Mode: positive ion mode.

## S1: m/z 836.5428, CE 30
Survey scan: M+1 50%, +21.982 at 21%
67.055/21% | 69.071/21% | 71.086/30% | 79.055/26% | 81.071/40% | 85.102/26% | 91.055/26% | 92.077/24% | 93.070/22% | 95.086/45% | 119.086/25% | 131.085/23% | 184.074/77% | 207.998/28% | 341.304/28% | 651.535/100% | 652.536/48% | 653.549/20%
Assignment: Level 3: PS 40:6 | C46H78NO10P | [M+H]+. Only the total of carbons and double bonds is known. Retention time: 546 s.
Peak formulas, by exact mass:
67.055 = C5H7+
69.071 = C5H9+
71.086 = C5H11+
79.055 = C6H7+
81.071 = C6H9+
85.102 = C6H13+
91.055 = C7H7+
93.070 = C7H9+
95.086 = C7H11+
119.086 = C9H11+
131.085 = C10H11+

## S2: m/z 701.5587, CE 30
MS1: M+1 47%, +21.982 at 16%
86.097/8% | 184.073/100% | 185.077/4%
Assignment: Level 3: SM 34:2;O2 | C39H77N2O6P | [M+H]+. Sum composition; the individual chains are not resolved. Retention time: 547 s.
Peak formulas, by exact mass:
86.097 = C5H12N+
184.073 = C5H15NO4P+

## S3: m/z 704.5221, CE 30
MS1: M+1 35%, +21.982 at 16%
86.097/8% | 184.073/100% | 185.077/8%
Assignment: [M+H]+ of PC 30:1, C38H74NO8P (rule-based lipid annotation). Only the total of carbons and double bonds is known. Retention time: 547 s.
Peak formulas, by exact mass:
86.097 = C5H12N+
184.073 = C5H15NO4P+

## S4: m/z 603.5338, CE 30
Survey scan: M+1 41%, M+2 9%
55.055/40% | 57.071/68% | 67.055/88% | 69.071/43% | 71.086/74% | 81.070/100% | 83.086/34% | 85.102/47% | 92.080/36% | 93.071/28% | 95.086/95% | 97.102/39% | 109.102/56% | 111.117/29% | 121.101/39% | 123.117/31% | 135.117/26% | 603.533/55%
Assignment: Ion C39H71O4+, likely [M+H-H2O]+ of C39H72O5; structure open. Likely class: Glycerolipids. Retention time: 548 s.
Peak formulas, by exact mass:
55.055 = C4H7+
57.071 = C4H9+
67.055 = C5H7+
69.071 = C5H9+
71.086 = C5H11+
81.070 = C6H9+
83.086 = C6H11+
85.102 = C6H13+
93.071 = C7H9+
95.086 = C7H11+
97.102 = C7H13+
109.102 = C8H13+
111.117 = C8H15+
121.101 = C9H13+
123.117 = C9H15+
135.117 = C10H15+
603.533 = precursor

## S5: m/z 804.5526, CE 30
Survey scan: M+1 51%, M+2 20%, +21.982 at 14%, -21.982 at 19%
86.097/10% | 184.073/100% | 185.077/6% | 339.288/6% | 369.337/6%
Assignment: Lipid: PC 38:7 (C46H78NO8P, [M+H]+). Retention time: 548 s.
Peak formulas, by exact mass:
86.097 = C5H12N+
184.073 = C5H15NO4P+
369.337 = C23H45O3+

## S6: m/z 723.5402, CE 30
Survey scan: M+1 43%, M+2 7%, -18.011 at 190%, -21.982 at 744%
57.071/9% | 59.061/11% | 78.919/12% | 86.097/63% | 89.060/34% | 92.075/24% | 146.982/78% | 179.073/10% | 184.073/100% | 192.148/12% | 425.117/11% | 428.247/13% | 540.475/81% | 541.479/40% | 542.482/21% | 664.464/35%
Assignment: Composition C39H77N2NaO6P+; not identified further. Likely class: Sphingolipids. Retention time: 549 s.
Peak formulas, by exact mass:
57.071 = C4H9+
59.061 = C2H7N2+
86.097 = C5H12N+
146.982 = C2H5NaO4P+

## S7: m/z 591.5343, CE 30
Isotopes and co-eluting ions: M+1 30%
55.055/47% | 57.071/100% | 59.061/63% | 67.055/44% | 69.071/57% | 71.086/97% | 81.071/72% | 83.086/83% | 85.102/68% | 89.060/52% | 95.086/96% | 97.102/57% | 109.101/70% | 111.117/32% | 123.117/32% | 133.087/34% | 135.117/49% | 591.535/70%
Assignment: Ion C38H71O4+, likely [M+H-H2O]+ of C38H72O5; structure open. Retention time: 549 s.
Peak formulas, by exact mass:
55.055 = C4H7+
57.071 = C4H9+
67.055 = C5H7+
69.071 = C5H9+
71.086 = C5H11+
81.071 = C6H9+
83.086 = C6H11+
85.102 = C6H13+
95.086 = C7H11+
97.102 = C7H13+
109.101 = C8H13+
111.117 = C8H15+
123.117 = C9H15+
135.117 = C10H15+
591.535 = precursor

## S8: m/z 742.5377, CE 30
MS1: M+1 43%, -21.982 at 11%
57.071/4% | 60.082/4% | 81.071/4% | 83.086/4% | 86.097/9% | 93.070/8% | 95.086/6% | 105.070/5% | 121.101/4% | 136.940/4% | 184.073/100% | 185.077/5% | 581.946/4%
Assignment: Composition C41H77NO8P+; not identified further. Likely class: Glycerophospholipids. Retention time: 550 s.
Peak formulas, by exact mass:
57.071 = C4H9+
60.082 = C3H10N+
81.071 = C6H9+
83.086 = C6H11+
86.097 = C5H12N+
93.070 = C7H9+
95.086 = C7H11+
105.070 = C8H9+
121.101 = C9H13+
184.073 = C5H15NO4P+

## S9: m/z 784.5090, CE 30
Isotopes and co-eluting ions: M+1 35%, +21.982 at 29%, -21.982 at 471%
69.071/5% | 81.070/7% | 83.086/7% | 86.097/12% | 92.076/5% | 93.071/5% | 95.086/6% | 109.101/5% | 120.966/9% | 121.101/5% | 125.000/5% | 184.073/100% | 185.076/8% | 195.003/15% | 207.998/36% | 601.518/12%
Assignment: Composition C40H76NNaO10P+; not identified further. Likely class: Glycerophospholipids. Another ion of the same compound would help confirm this. Retention time: 552 s.
Peak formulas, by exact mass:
69.071 = C5H9+
81.070 = C6H9+
83.086 = C6H11+
86.097 = C5H12N+
93.071 = C7H9+
95.086 = C7H11+
109.101 = C8H13+
121.101 = C9H13+
195.003 = C3H9NaO6P+
207.998 = C3H8NNaO6P+
601.518 = C37H70NaO4+

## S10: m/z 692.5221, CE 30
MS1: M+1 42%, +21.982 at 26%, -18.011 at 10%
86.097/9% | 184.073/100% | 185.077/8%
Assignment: Fragments are those of a phosphatidylcholine. Mass fits PC 29:0, C37H74NO8P, as [M+H]+. Sum composition; the individual chains are not resolved. Retention time: 552 s.
Peak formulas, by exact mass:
86.097 = C5H12N+
184.073 = C5H15NO4P+

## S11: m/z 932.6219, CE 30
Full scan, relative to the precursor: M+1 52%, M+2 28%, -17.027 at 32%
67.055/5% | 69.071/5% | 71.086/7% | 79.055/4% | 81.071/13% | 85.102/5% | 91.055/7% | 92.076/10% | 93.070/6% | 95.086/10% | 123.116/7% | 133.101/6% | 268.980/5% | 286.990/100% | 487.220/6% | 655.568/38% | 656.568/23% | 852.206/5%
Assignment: phosphatidylinositol; PI 40:4; C49H87O13P; [M+NH4]+. Retention time: 554 s.
Peak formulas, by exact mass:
67.055 = C5H7+
69.071 = C5H9+
71.086 = C5H11+
79.055 = C6H7+
81.071 = C6H9+
85.102 = C6H13+
91.055 = C7H7+
93.070 = C7H9+
95.086 = C7H11+
133.101 = C10H13+
655.568 = C43H75O4+

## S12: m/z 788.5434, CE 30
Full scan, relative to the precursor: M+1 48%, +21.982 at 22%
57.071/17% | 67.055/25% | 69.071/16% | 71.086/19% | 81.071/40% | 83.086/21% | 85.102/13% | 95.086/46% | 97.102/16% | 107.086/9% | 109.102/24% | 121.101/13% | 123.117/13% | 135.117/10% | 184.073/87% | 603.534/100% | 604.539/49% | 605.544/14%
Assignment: Fragments are those of a phosphatidylserine. Mass fits PS 36:2, C42H78NO10P, as [M+H]+. Only the total of carbons and double bonds is known. Retention time: 555 s.
Peak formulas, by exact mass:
57.071 = C4H9+
67.055 = C5H7+
69.071 = C5H9+
71.086 = C5H11+
81.071 = C6H9+
83.086 = C6H11+
85.102 = C6H13+
95.086 = C7H11+
97.102 = C7H13+
107.086 = C8H11+
109.102 = C8H13+
121.101 = C9H13+
123.117 = C9H15+
135.117 = C10H15+

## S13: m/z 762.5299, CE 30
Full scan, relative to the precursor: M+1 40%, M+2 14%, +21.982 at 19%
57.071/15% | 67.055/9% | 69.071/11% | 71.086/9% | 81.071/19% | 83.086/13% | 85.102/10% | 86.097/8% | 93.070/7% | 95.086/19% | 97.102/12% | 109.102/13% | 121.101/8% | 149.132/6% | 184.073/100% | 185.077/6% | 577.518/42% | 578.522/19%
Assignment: PS 34:1, C40H76NO10P, [M+H]+; phosphatidylserine by its class-specific fragments. Sum composition; the individual chains are not resolved. Retention time: 555 s.
Peak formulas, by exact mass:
57.071 = C4H9+
67.055 = C5H7+
69.071 = C5H9+
71.086 = C5H11+
81.071 = C6H9+
83.086 = C6H11+
85.102 = C6H13+
93.070 = C7H9+
95.086 = C7H11+
97.102 = C7H13+
109.102 = C8H13+
121.101 = C9H13+
149.132 = C11H17+

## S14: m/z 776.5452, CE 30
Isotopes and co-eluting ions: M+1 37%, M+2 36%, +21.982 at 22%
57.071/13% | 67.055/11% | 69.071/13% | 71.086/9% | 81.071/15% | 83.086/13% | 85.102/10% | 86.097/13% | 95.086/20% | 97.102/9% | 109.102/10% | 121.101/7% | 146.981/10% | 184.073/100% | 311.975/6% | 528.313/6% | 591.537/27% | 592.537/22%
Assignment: Ion C41H79NO10P+, likely [M+H]+ of C41H78NO10P; structure open. Retention time: 556 s.
Peak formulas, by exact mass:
57.071 = C4H9+
67.055 = C5H7+
69.071 = C5H9+
71.086 = C5H11+
81.071 = C6H9+
83.086 = C6H11+
85.102 = C6H13+
86.097 = C5H12N+
95.086 = C7H11+
97.102 = C7H13+
109.102 = C8H13+
121.101 = C9H13+
146.981 = C3HNO6+•
184.073 = C5H15NO4P+
591.537 = C38H71O4+

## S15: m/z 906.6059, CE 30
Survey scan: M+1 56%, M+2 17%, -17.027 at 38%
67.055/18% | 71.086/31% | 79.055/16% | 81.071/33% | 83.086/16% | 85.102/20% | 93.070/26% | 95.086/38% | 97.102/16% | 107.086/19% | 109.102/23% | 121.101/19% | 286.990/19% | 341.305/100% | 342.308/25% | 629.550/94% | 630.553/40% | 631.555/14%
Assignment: [M+NH4]+ of PI 38:3, C47H85O13P (rule-based lipid annotation). Only the total of carbons and double bonds is known. Retention time: 557 s.
Peak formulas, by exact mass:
67.055 = C5H7+
71.086 = C5H11+
79.055 = C6H7+
81.071 = C6H9+
83.086 = C6H11+
85.102 = C6H13+
93.070 = C7H9+
95.086 = C7H11+
97.102 = C7H13+
107.086 = C8H11+
109.102 = C8H13+
121.101 = C9H13+

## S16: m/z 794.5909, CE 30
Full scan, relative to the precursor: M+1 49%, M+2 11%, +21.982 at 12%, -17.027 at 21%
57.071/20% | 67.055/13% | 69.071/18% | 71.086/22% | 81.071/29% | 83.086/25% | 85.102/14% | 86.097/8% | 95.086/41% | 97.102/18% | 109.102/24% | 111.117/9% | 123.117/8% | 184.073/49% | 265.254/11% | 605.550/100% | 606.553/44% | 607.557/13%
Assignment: phosphatidylglycerol (or its isomer BMP); PG 36:1; C42H81O10P; [M+NH4]+. Retention time: 560 s.
Peak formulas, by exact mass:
57.071 = C4H9+
67.055 = C5H7+
69.071 = C5H9+
71.086 = C5H11+
81.071 = C6H9+
83.086 = C6H11+
85.102 = C6H13+
95.086 = C7H11+
97.102 = C7H13+
109.102 = C8H13+
111.117 = C8H15+
123.117 = C9H15+
265.254 = C18H33O+

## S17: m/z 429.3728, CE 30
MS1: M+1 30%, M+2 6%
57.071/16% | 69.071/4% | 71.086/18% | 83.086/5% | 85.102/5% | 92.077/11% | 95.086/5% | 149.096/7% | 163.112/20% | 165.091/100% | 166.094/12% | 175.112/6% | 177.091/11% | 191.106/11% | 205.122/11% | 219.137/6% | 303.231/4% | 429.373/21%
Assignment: Composition C29H49O2+; not identified further. Likely class: Prenol lipids. Retention time: 560 s.
Peak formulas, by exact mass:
57.071 = C4H9+
69.071 = C5H9+
71.086 = C5H11+
83.086 = C6H11+
85.102 = C6H13+
95.086 = C7H11+
149.096 = C10H13O+
163.112 = C11H15O+
165.091 = C10H13O2+
175.112 = C12H15O+
429.373 = precursor
Chance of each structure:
Cc1c(C)c2c(c(C)c1O)C=CC(C)(CCCC(C)CCCC(C)CCCC(C)C)O2 as [M+H]+, p=12%
Tocopherylquinone, CC1=C(C)C(=O)C(CCC(C)(O)CCCC(C)CCCC(C)CCCC(C)C)=C(C)C1=O as [M+H-H2O]+, p=9%
Cc1c(C)c2c(c(C)c1O)CCC(C)(CCCC(C)CCCC(C)CCCC(C)(C)O)O2 as [M+H-H2O]+, p=4%
13-hydroxy-alpha-tocopherol, Cc1c(C)c2c(c(C)c1O)CCC(C)(CCCC(C)CCCC(C)CCCC(C)CO)O2 as [M+H-H2O]+, p=3%
none of these, p=72%

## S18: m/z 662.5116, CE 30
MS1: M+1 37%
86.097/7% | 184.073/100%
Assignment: ether phosphatidylcholine; PC O-28:1; C36H72NO7P; [M+H]+. Retention time: 561 s.
Peak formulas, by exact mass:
86.097 = C5H12N+
184.073 = C5H15NO4P+

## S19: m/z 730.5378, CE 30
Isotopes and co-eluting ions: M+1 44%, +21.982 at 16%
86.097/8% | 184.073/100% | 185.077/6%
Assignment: Level 3: PC 32:2 | C40H76NO8P | [M+H]+. Retention time: 562 s.
Peak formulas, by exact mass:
86.097 = C5H12N+
184.073 = C5H15NO4P+

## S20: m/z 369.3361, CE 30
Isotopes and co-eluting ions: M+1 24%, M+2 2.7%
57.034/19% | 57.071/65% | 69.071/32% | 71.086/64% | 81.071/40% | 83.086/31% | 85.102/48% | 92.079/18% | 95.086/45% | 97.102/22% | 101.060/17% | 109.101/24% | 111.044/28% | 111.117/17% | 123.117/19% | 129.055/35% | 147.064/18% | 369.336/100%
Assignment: Composition C23H45O3+; not identified further. Retention time: 564 s.
Peak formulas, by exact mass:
57.034 = C3H5O+
57.071 = C4H9+
69.071 = C5H9+
71.086 = C5H11+
81.071 = C6H9+
83.086 = C6H11+
85.102 = C6H13+
95.086 = C7H11+
97.102 = C7H13+
101.060 = C5H9O2+
109.101 = C8H13+
111.044 = C6H7O2+
111.117 = C8H15+
123.117 = C9H15+
129.055 = C6H9O3+
369.336 = precursor

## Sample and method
Source: Homo sapiens
Acquired on: Thermo Q Exactive Orbitrap
Genotype: IFITM3 overexpression
Material: cultured cells
Strain: THP1
Sample metadata: group: THP1 Oe-IFITM3; chromatography: Reversed phase; ACQUITY UPLC HSS T3 (150 x 2.1mm,1.8um)
Data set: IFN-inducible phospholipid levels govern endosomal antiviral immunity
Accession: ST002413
